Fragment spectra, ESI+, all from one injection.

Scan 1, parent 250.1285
72.0815 21 C4H10N+
74.0607 57 C3H8NO+
84.0450 23 C4H6NO+
84.0814 24 C5H10N+
129.1024 62
169.0608 50
186.1125 98 C9H16NO3+ (CH2O2 + H2O lost)
204.1231 30 C9H18NO4+ (CH2O2 lost)
214.1074 33 C10H16NO4+ (2 H2O lost)
232.1180 100 C10H18NO5+ (H2O lost)
Call: Ion C10H20NO6+, likely [M+H]+ of C10H19NO6; structure open. Elutes at 0.3 min.
Possible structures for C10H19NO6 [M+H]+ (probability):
  CC(C)C(NCC(=O)C(O)C(O)CO)C(=O)O, p=0.23
  CC(C)C(NCC1(O)OCC(O)C1O)C(=O)O (in silico), p=0.04
  O=C(O)C1CCCN1CC(O)C(O)C(O)CO, p=0.04
  none of these, p=0.69

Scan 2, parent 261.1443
70.0658 20 C4H8N+
72.0815 20 C4H10N+
85.0290 45 C4H5O2+
86.0970 100 C5H12N+
98.9847 43
109.0288 24 C6H5O2+
132.1021 60 C6H14NO2+
136.0758 22 C8H10NO+
216.0327 20
261.1443 25 C11H21N2O5+ precursor
Call: Ion C11H21N2O5+, likely [M+H]+ of C11H20N2O5; structure open. Class: Carboxylic acids and derivatives. Elutes at 0.4 min.

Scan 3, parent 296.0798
85.0290 28 C4H5O2+
88.0221 32 C3H6NS+
97.0289 6 C5H5O2+
127.0392 8 C6H7O3+
130.0323 7 C5H8NOS+
134.0271 100 C4H8NO2S+
146.0271 6 C5H8NO2S+
166.0724 7 C5H12NO5+
176.0376 11 C6H10NO3S+
260.0587 10 C10H14NO5S+ (2 H2O lost)
Call: Ion C10H18NO7S+, likely [M+H]+ of C10H17NO7S; structure open. Elutes at 0.4 min.
Possible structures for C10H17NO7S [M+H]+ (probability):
  O=C(O)C1CSCN1C1OC(CO)C(O)C(O)C1O (in silico), p=0.16
  O=C(O)C1CSC(C2OC(CO)C(O)C(O)C2O)N1, p=0.05
  none of these, p=0.79

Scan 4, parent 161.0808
69.0706 68 C5H9+ (C2H4O4 lost)
84.9603 33
85.0654 31 C5H9O+ (C2H4O3 lost)
90.0556 22
97.0653 100 C6H9O+ (CH2O2 + H2O lost)
113.0601 25 C6H9O2+ (CH4O2 lost)
113.9640 46
116.0709 22
125.0600 23 C7H9O2+ (2 H2O lost)
139.9822 22
Call: Ion C7H13O4+, likely [M+H]+ of C7H12O4; structure open. Elutes at 0.4 min.

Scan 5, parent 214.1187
72.0815 23 C4H10N+
87.0559 20 C3H7N2O+
88.0763 14 C4H10NO+
107.0858 26 C8H11+
125.0964 16 C8H13O+ (CH3N3O2 lost)
125.1077 14 C7H13N2+ (C2H3NO3 lost)
168.1132 100 C8H14N3O+ (CH2O2 lost)
169.1168 10
172.9523 11
214.1187 73 C9H16N3O3+ precursor
Call: Ion C9H16N3O3+, likely [M+H]+ of C9H15N3O3; structure open. Class: Carboxylic acids and derivatives. Elutes at 0.6 min.

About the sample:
Organism: Homo sapiens
Instrument: Q Exactive
Study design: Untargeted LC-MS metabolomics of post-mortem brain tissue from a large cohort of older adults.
Material: brain tissue
Dataset: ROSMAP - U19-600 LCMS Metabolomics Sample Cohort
